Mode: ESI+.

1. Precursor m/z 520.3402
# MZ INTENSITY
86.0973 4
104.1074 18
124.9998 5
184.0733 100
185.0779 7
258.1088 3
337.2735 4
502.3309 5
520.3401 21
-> LPC 18:2, C26H50NO7P, [M+H]+; lysophosphatidylcholine by its class-specific fragments. Observed at 377 s.
Peak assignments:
- 520.3401: C26H51NO7P+ (precursor)
- 502.3309: C26H49NO6P+ loss of H2O
- 337.2735: C21H37O3+
- 184.0733: C5H15NO4P+
- 124.9998: C2H6O4P+
- 104.1074: C5H14NO+
- 86.0973: C5H12N+

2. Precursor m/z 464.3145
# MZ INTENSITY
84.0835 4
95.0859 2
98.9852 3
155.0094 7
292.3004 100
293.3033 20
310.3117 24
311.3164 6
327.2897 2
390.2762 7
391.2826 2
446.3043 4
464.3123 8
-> Ion C23H47NO6P+, likely [M+H]+ of C23H46NO6P; structure open. Estimated probability 0.99. Observed at 406 s.
Possible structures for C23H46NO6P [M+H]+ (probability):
- CCCCCC=CCC=CCCCCCCCCNCCOP(=O)(O)OCC(O)CO (in silico) (0.14)
- not listed (0.86)
Peak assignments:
- 464.3123: C23H47NO6P+ (precursor)
- 390.2762: C20H41NO4P+ loss of C3H6O2
- 292.3004: C20H38N+

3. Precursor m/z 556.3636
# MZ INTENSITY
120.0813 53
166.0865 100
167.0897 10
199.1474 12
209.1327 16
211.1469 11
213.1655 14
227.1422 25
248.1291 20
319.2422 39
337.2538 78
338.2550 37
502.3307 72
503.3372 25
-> Level 2: Phe-CA | C33H49NO6 | [M+H]+ | CC(CCC(=O)NC(Cc1ccccc1)C(=O)O)C1CCC2C3C(O)CC4CC(O)CCC4(C)C3CC(O)C12C Isomers are not excluded. Observed at 335 s.
Peak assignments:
- 503.3372: C30H47O6+ loss of C3H3N
- 502.3307: C33H44NO3+ loss of 3 H2O
- 337.2538: C24H33O+
- 319.2422: C24H31+
- 248.1291: C14H18NO3+ (*C(C)CCC(=O)NC(Cc1ccccc1)C(=O)O)
- 227.1422: C16H19O+
- 209.1327: C16H17+
- 199.1474: C15H19+
- 166.0865: C9H12NO2+ (*NC(Cc1ccccc1)C(=O)O)

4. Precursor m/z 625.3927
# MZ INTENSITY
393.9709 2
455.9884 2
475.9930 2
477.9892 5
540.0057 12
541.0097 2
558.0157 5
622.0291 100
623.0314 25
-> Not annotated. Observed at 404 s.

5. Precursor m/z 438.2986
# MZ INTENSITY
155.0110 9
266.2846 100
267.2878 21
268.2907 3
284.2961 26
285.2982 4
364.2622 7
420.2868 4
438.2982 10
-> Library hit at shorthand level: LPE O-16:1 | C21H44NO6P | [M+H]+. The chain is known only by its carbons and double bonds. Class: ether lysophosphatidylethanolamine. Observed at 397 s.
Peak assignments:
- 438.2982: C21H45NO6P+ (precursor)
- 420.2868: C21H43NO5P+ loss of H2O
- 364.2622: C18H39NO4P+ loss of C3H6O2
- 266.2846: C18H36N+
- 155.0110: C3H8O5P+

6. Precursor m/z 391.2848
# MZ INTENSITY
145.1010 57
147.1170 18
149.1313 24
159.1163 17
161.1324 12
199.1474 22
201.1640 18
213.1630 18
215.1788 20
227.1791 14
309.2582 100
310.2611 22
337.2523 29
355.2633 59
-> Putatively 12-Ketolithocholic acid (C24H38O4, [M+H]+): CC(CCC(=O)O)C1CCC2C3CCC4CC(O)CCC4(C)C3CC(=O)C12C. Class: Lipids and lipid-like molecules / Steroids and steroid derivatives. Observed at 339 s.
Peak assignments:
- 355.2633: C24H35O2+ loss of 2 H2O
- 337.2523: C24H33O+ loss of 3 H2O
- 309.2582: C23H33+ loss of CH6O4
- 227.1791: C17H23+
- 215.1788: C16H23+
- 213.1630: C16H21+
- 201.1640: C15H21+
- 199.1474: C15H19+
- 161.1324: C12H17+
- 159.1163: C12H15+
- 147.1170: C11H15+
- 145.1010: C11H13+

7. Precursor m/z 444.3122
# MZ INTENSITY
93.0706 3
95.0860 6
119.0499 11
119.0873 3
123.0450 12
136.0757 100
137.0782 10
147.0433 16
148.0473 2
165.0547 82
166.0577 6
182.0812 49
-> C27H41NO4, seen as [M+H]+: FA 18:2 amide of tyrosine. Observed at 439 s.
Peak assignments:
- 182.0812: C9H12NO3+
- 165.0547: C9H9O3+
- 147.0433: C9H7O2+
- 136.0757: C8H10NO+
- 123.0450: C7H7O2+
- 119.0499: C8H7O+
- 95.0860: C7H11+
- 93.0706: C7H9+

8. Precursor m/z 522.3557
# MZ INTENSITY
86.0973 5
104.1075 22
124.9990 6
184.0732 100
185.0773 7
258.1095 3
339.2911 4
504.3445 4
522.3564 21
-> Lipid: LPC 18:1 (C26H52NO7P, [M+H]+). Observed at 399 s.
Peak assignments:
- 522.3564: C26H53NO7P+ (precursor)
- 504.3445: C26H51NO6P+ loss of H2O
- 184.0732: C5H15NO4P+
- 124.9990: C2H6O4P+
- 104.1075: C5H14NO+
- 86.0973: C5H12N+

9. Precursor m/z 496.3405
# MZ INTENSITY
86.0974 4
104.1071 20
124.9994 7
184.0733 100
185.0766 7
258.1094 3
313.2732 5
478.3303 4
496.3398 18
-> Lipid: LPC 16:0 (C24H50NO7P, [M+H]+). The spectrum gives chain length, not branching or attachment site. Observed at 388 s.
Peak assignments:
- 496.3398: C24H51NO7P+ (precursor)
- 478.3303: C24H49NO6P+ loss of H2O
- 313.2732: C19H37O3+
- 184.0733: C5H15NO4P+
- 124.9994: C2H6O4P+
- 104.1071: C5H14NO+
- 86.0974: C5H12N+

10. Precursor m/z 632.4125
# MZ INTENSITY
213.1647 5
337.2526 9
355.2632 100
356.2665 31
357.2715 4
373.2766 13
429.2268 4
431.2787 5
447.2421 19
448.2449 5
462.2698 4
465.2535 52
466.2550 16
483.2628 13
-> Unknown. Observed at 316 s.

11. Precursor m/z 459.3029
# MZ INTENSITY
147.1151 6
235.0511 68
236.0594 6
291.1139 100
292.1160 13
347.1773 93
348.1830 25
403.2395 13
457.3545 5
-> Ion C28H44O3P+, likely [M+H]+ of C28H43O3P; structure open. Likely class: Benzene and substituted derivatives. Estimated probability 0.91. Observed at 563 s.
Possible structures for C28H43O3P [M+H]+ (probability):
- bis(2,4-ditert-butylphenyl) hydrogen phosphite, CC(C)(C)c1ccc(OP(O)Oc2ccc(C(C)(C)C)cc2C(C)(C)C)c(C(C)(C)C)c1 (0.49)
- bis(3,5-ditert-butylphenyl) hydrogen phosphite, CC(C)(C)c1cc(OP(O)Oc2cc(C(C)(C)C)cc(C(C)(C)C)c2)cc(C(C)(C)C)c1 (0.03)
- bis(3,4-ditert-butylphenyl) hydrogen phosphite, CC(C)(C)c1ccc(OP(O)Oc2ccc(C(C)(C)C)c(C(C)(C)C)c2)cc1C(C)(C)C (0.03)
- not listed (0.45)
Peak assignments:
- 403.2395: C24H36O3P+ loss of C4H8
- 347.1773: C20H28O3P+
- 291.1139: C16H20O3P+
- 235.0511: C12H12O3P+

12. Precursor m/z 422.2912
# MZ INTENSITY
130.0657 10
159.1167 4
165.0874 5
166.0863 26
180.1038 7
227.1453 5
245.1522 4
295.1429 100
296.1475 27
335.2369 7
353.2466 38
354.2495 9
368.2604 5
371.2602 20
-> Unassigned. Observed at 303 s.

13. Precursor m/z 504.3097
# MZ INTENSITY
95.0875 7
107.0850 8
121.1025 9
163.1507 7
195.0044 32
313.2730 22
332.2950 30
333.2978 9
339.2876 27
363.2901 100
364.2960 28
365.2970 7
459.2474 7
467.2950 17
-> [M+H]+ of LPE 20:3, C25H46NO7P (rule-based lipid annotation). Observed at 389 s.
Peak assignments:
- 363.2901: C23H39O3+
- 332.2950: C22H38NO+
- 313.2730: C19H37O3+
- 195.0044: C5H8O6P+
- 107.0850: C8H11+

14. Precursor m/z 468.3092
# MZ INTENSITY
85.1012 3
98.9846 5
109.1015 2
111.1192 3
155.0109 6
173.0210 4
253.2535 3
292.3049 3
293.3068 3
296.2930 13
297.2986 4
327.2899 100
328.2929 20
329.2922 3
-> Lipid: LPE 17:0 (C22H46NO7P, [M+H]+). Observed at 405 s.
Peak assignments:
- 327.2899: C20H39O3+
- 155.0109: C3H8O5P+
- 98.9846: H4O4P+

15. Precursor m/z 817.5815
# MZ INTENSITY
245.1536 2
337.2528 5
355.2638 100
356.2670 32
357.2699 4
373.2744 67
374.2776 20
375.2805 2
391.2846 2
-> Composition C48H81O10+; not identified further. Likely class: Steroids and steroid derivatives. Estimated probability 1.00. Observed at 312 s.
Peak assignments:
- 373.2744: C24H37O3+
- 355.2638: C24H35O2+
- 337.2528: C24H33O+

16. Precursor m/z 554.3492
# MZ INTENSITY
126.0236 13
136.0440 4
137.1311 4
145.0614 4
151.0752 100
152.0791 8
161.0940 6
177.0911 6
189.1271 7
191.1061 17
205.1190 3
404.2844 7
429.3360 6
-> Composition C30H52NO6S+; not identified further. Likely class: Prenol lipids. Estimated probability 0.99. Observed at 413 s.
Peak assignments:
- 429.3360: C28H45O3+
- 404.2844: C21H42NO4S+
- 191.1061: C12H15O2+
- 189.1271: C13H17O+
- 177.0911: C11H13O2+
- 151.0752: C9H11O2+

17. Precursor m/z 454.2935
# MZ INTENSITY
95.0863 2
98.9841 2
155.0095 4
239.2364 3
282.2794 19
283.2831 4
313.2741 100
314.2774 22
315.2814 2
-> Lipid: LPE 16:0 (C21H44NO7P, [M+H]+). Observed at 387 s.
Peak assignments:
- 313.2741: C19H37O3+
- 282.2794: C18H36NO+

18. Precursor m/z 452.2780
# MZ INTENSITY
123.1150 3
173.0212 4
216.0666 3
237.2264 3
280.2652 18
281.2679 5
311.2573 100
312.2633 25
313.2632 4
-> lysophosphatidylethanolamine; LPE 16:1; C21H42NO7P; [M+H]+. Observed at 362 s.
Peak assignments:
- 311.2573: C19H35O3+

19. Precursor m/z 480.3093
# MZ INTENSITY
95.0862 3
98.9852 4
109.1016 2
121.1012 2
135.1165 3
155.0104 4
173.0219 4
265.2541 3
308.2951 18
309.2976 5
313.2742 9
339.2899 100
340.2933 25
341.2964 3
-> [M+H]+ of LPE 18:1, C23H46NO7P (rule-based lipid annotation). Observed at 397 s.
Peak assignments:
- 339.2899: C21H39O3+
- 313.2742: C19H37O3+
- 308.2951: C20H38NO+

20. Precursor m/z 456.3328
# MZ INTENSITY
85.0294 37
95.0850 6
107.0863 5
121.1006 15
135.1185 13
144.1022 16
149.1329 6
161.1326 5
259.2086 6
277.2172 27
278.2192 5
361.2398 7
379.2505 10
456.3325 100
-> Level 3: CAR 18:2;O2 | C25H45NO6 | [M+H]+. Observed at 328 s.
Peak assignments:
- 456.3325: C25H46NO6+ (precursor)
- 277.2172: C18H29O2+
- 161.1326: C12H17+
- 149.1329: C11H17+
- 144.1022: C7H14NO2+
- 121.1006: C9H13+
- 107.0863: C8H11+
- 95.0850: C7H11+
- 85.0294: C4H5O2+

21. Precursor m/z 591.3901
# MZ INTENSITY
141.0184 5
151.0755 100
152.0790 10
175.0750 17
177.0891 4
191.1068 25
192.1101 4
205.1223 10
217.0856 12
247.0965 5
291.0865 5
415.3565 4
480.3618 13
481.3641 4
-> Composition C34H55O8+; not identified further. Likely class: Prenol lipids. Estimated probability 0.95. Observed at 433 s.
Peak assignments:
- 291.0865: C15H15O6+
- 247.0965: C14H15O4+
- 217.0856: C13H13O3+
- 205.1223: C13H17O2+
- 191.1068: C12H15O2+
- 175.0750: C11H11O2+
- 151.0755: C9H11O2+
- 141.0184: C6H5O4+

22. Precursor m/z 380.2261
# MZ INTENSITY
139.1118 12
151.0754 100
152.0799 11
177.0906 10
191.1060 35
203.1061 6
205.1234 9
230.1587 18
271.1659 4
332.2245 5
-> Composition C21H34NO3S+; not identified further. Likely class: Benzopyrans. Estimated probability 0.92. Observed at 338 s.
Peak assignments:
- 205.1234: C13H17O2+
- 203.1061: C13H15O2+
- 191.1060: C12H15O2+
- 177.0906: C11H13O2+
- 151.0754: C9H11O2+
- 139.1118: C9H15O+

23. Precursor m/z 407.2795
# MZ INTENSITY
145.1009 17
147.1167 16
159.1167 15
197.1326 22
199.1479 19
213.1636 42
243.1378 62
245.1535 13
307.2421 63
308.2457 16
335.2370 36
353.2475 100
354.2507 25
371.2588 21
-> Putatively 3-alpha-7-beta-12-keto (C24H38O5, [M+H]+): CC12CCC(O)CC1CC(O)C1C2CC(=O)C2(C)C(C(C)CCC(=O)O)CCC12. Observed at 295 s.
Peak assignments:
- 371.2588: C24H35O3+ loss of 2 H2O
- 353.2475: C24H33O2+ loss of 3 H2O
- 335.2370: C24H31O+ loss of H8O4
- 307.2421: C23H31+
- 245.1535: C16H21O2+
- 213.1636: C16H21+
- 199.1479: C15H19+
- 197.1326: C15H17+
- 159.1167: C12H15+
- 147.1167: C11H15+
- 145.1009: C11H13+

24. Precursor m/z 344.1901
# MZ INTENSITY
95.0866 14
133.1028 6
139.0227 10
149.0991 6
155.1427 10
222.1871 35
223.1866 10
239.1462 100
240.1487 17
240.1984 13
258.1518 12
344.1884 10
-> Unknown. Observed at 304 s.

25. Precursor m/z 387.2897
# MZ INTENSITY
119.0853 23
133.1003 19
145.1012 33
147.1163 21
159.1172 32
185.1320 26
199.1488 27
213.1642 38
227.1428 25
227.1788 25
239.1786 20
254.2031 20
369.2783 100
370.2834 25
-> Best structure, with high confidence: Cholic Acid, Methyl Ester, COC(=O)CCC(C)C1CCC2C3C(O)CC4CC(O)CCC4(C)C3CC(O)C12C (C25H42O5, [M+H-2H2O]+). Estimated probability 0.91. Observed at 357 s.
Possible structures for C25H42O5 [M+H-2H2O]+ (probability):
- Cholic Acid, Methyl Ester, COC(=O)CCC(C)C1CCC2C3C(O)CC4CC(O)CCC4(C)C3CC(O)C12C (0.91)
- not listed (0.09)
Peak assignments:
- 369.2783: C25H37O2+ loss of H2O
- 254.2031: C19H26+•
- 239.1786: C18H23+
- 227.1788: C17H23+
- 227.1428: C16H19O+
- 213.1642: C16H21+
- 199.1488: C15H19+
- 185.1320: C14H17+
- 159.1172: C12H15+
- 147.1163: C11H15+
- 145.1012: C11H13+
- 133.1003: C10H13+
- 119.0853: C9H11+

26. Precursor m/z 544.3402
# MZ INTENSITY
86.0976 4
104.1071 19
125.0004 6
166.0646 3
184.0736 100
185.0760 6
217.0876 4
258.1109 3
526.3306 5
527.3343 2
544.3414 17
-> Fragments are those of a lysophosphatidylcholine. Mass fits LPC 20:4, C28H50NO7P, as [M+H]+. Observed at 379 s.
Peak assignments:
- 544.3414: C28H51NO7P+ (precursor)
- 526.3306: C28H49NO6P+ loss of H2O
- 184.0736: C5H15NO4P+
- 125.0004: C2H6O4P+
- 104.1071: C5H14NO+

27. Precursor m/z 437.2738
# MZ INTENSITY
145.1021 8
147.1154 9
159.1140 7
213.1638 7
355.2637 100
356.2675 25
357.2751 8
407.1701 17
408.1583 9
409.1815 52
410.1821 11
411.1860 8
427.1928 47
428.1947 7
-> Unknown. Observed at 315 s.

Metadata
Organism: Mus musculus
Acquired on: impact
Preparation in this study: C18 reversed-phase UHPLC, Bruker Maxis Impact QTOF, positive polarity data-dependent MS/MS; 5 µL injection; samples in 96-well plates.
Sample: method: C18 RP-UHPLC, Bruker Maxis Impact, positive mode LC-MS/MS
